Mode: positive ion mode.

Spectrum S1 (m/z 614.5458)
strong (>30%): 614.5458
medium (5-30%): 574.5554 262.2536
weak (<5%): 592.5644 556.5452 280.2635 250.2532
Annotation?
Likely formula C38H73NO3 ([M+Na]+, ion C38H73NNaO3+). Confidence 0.95. RT = 7.5 min.
Annotated peaks: 614.5458 C38H73NNaO3+ precursor; 262.2536 C18H32N+; 250.2532 C17H32N+

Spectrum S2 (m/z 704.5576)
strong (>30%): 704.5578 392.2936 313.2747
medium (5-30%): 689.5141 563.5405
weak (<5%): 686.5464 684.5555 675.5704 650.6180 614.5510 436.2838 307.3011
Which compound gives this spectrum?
The ion is C39H79NO7P+. Class: Glycerophospholipids. Confidence 1.00. RT = 7.5 min.
Annotated peaks: 704.5578 C39H79NO7P+ precursor; 686.5464 C39H77NO6P+; 563.5405 C37H71O3+; 436.2838 C21H43NO6P+; 392.2936 C20H43NO4P+; 313.2747 C19H37O3+; 307.3011 C21H39O+

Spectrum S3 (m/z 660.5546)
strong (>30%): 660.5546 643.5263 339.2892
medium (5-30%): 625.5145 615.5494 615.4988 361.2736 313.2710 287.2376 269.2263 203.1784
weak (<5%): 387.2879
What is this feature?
Likely formula C41H70O5 ([M+NH4]+, ion C41H74NO5+). Class: Glycerolipids. Confidence 0.98. RT = 7.6 min.
Annotated peaks: 660.5546 C41H74NO5+ precursor; 643.5263 C41H71O5+; 615.4988 C39H67O5+; 387.2879 C25H39O3+; 361.2736 C23H37O3+; 339.2892 C21H39O3+; 287.2376 C20H31O+; 269.2263 C20H29+

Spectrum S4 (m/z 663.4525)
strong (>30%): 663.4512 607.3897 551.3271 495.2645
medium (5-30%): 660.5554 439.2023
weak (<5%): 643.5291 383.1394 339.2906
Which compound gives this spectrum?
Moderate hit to Tris(2,4-di-tert-butylphenyl)phosphate, CC(C)(C)c1ccc(OP(=O)(Oc2ccc(C(C)(C)C)cc2C(C)(C)C)Oc2ccc(C(C)(C)C)cc2C(C)(C)C)c(C(C)(C)C)c1; C42H63O4P as [M+H]+. The formula is firmer than the structure. RT = 7.6 min.
Annotated peaks: 663.4512 C42H64O4P+ precursor; 607.3897 C38H56O4P+; 551.3271 C34H48O4P+; 495.2645 C30H40O4P+; 439.2023 C26H32O4P+; 383.1394 C22H24O4P+

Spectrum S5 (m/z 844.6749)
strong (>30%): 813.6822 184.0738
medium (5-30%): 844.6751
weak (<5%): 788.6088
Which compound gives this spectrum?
PC 40:1, C48H94NO8P, [M+H]+; phosphatidylcholine by its class-specific fragments. RT = 7.6 min.
Annotated peaks: 844.6751 C48H95NO8P+ precursor; 184.0738 C5H15NO4P+

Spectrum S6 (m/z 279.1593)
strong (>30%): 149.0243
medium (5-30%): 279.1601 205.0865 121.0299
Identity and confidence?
Likely formula C16H22O4 ([M+H]+, ion C16H23O4+). Confidence 0.91. RT = 7.7 min.
Chance of each structure for C16H22O4 [M+H]+: 0.30 Octyl hydrogen phthalate, CCCCCCCCOC(=O)c1ccccc1C(=O)O; 0.13 Dibutyl phthalate, CCCCOC(=O)c1ccccc1C(=O)OCCCC; 0.06 Diisobutyl phthalate, CC(C)COC(=O)c1ccccc1C(=O)OCC(C)C; 0.04 Butyl isobutyl phthalate, CCCCOC(=O)c1ccccc1C(=O)OCC(C)C; 0.47 something else
Annotated peaks: 279.1601 C16H23O4+ precursor; 205.0865 C12H13O3+; 149.0243 C8H5O3+; 121.0299 C7H5O2+

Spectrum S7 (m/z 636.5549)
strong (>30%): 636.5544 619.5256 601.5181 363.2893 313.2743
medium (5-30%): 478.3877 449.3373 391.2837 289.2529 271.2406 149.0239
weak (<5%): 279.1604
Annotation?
The ion is C39H74NO5+. Confidence 1.00. RT = 7.7 min.
Annotated peaks: 636.5544 C39H74NO5+ precursor; 601.5181 C39H69O4+; 478.3877 C29H52NO4+; 363.2893 C23H39O3+; 313.2743 C19H37O3+; 289.2529 C20H33O+; 279.1604 C16H23O4+; 149.0239 C8H5O3+

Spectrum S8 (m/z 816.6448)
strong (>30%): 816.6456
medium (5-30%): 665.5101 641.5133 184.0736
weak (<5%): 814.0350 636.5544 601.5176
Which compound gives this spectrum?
PC 38:1, C46H90NO8P, [M+H]+; phosphatidylcholine by its class-specific fragments. Sum composition; the individual chains are not resolved. RT = 7.7 min.
Annotated peaks: 816.6456 C46H91NO8P+ precursor; 665.5101 C36H74O8P+; 641.5133 C34H74O8P+; 184.0736 C5H15NO4P+

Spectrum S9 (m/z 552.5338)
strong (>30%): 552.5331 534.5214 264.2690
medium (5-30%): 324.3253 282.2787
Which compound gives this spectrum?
Head-group and chain ions give ceramide: Cer 18:1;O2/17:0, C35H69NO3, [M+H]+. Double-bond positions are not determined. RT = 7.8 min.
Annotated peaks: 552.5331 C35H70NO3+ precursor; 324.3253 C21H42NO+; 282.2787 C18H36NO+; 264.2690 C18H34N+

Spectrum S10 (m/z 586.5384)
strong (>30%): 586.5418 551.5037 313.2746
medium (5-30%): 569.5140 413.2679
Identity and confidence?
[M+NH4]+ of DG 16:0_16:0, C35H68O5 (rule-based lipid annotation). RT = 7.8 min.
Annotated peaks: 586.5418 C35H72NO5+ precursor; 569.5140 C35H69O5+; 551.5037 C35H67O4+; 313.2746 C19H37O3+

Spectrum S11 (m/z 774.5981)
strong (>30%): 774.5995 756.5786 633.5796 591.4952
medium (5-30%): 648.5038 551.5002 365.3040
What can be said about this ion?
[M+H]+ of PE 38:1, C43H84NO8P (rule-based lipid annotation). RT = 7.8 min.
Annotated peaks: 774.5995 C43H85NO8P+ precursor; 633.5796 C41H77O4+; 591.4952 C37H67O5+; 365.3040 C23H41O3+

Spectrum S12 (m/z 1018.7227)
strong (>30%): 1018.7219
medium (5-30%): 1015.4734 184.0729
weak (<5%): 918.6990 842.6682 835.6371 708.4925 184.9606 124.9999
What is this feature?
Lipid PC 54:12 (C62H100NO8P, [M+H]+); chains and positions are not fixed. Confidence 0.90. RT = 7.8 min.
Annotated peaks: 1018.7219 C62H101NO8P+ precursor; 184.0729 C5H15NO4P+; 124.9999 C2H6O4P+

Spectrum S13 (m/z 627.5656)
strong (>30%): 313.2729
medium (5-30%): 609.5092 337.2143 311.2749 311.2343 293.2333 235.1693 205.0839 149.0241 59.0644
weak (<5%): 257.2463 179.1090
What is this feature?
The ion is C37H75N2O5+. This ion alone may not settle the call. Confidence 0.94. RT = 7.8 min.
Annotated peaks: 313.2729 C19H37O3+; 311.2749 C23H35+; 311.2343 C17H31N2O3+; 293.2333 C15H33O5+; 257.2463 C16H33O2+; 235.1693 C15H23O2+; 205.0839 C7H13N2O5+; 149.0241 C8H5O3+

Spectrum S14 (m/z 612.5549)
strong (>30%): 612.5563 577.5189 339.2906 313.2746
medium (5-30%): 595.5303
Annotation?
Head-group and chain ions give diacylglycerol: DG 16:0_18:1, C37H70O5, [M+NH4]+. Double-bond positions are not determined. RT = 7.9 min.
Annotated peaks: 612.5563 C37H74NO5+ precursor; 595.5303 C37H71O5+; 577.5189 C37H69O4+; 339.2906 C21H39O3+; 313.2746 C19H37O3+

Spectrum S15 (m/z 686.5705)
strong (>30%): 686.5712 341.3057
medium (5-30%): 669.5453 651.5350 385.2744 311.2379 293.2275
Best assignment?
Level 3: DG 18:0_22:6 | C43H72O5 | [M+NH4]+. RT = 7.9 min.
Annotated peaks: 686.5712 C43H76NO5+ precursor; 669.5453 C43H73O5+; 651.5350 C43H71O4+; 385.2744 C25H37O3+; 341.3057 C21H41O3+; 311.2379 C22H31O+; 293.2275 C22H29+

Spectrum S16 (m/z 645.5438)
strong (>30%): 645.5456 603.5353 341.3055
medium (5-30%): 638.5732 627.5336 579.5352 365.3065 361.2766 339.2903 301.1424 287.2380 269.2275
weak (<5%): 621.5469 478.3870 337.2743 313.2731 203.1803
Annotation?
Likely formula C41H72O5 ([M+H]+, ion C41H73O5+). Confidence 0.96. RT = 8.0 min.
Annotated peaks: 645.5456 C41H73O5+ precursor; 627.5336 C41H71O4+; 603.5353 C39H71O4+; 579.5352 C37H71O4+; 365.3065 C23H41O3+; 361.2766 C23H37O3+; 341.3055 C21H41O3+; 339.2903 C21H39O3+; 337.2743 C21H37O3+; 313.2731 C19H37O3+; 287.2380 C20H31O+; 269.2275 C20H29+; 203.1803 C15H23+

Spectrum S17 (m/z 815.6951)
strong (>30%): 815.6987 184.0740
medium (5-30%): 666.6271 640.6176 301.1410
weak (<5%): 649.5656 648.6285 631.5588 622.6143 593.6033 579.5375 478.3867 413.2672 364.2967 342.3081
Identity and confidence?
Lipid: SM 42:1;O2 (C47H95N2O6P, [M+H]+). RT = 8.2 min.
Annotated peaks: 815.6987 C47H96N2O6P+ precursor; 649.5656 C36H78N2O5P+; 648.6285 C42H82NO3+; 622.6143 C40H80NO3+; 364.2967 C19H43NO3P+; 184.0740 C5H15NO4P+

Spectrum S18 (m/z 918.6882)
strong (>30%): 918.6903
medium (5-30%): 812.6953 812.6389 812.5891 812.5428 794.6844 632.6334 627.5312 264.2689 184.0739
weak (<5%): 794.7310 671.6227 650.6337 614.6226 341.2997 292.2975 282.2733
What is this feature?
Fragments are those of a phosphatidylcholine. Mass fits PC 46:6, C54H96NO8P, as [M+H]+. RT = 8.3 min.
Annotated peaks: 918.6903 C54H97NO8P+ precursor; 632.6334 C42H82NO2+; 614.6226 C42H80NO+; 264.2689 C18H34N+; 184.0739 C5H15NO4P+

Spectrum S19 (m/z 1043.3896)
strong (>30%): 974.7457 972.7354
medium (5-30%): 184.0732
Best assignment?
Not annotated. RT = 8.3 min

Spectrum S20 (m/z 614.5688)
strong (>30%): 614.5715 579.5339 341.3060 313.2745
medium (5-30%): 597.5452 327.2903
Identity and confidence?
Head-group and chain ions give diacylglycerol: DG 16:0_18:0, C37H72O5, [M+NH4]+. The spectrum gives chain length, not branching or attachment site. RT = 8.3 min.
Annotated peaks: 614.5715 C37H76NO5+ precursor; 597.5452 C37H73O5+; 579.5339 C37H71O4+; 341.3060 C21H41O3+; 327.2903 C20H39O3+; 313.2745 C19H37O3+

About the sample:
Organism or sample type: Mus musculus
Time: 1 year old
Material: retinal tissue
Method: QTOF positive mode
Sex: male
Dataset: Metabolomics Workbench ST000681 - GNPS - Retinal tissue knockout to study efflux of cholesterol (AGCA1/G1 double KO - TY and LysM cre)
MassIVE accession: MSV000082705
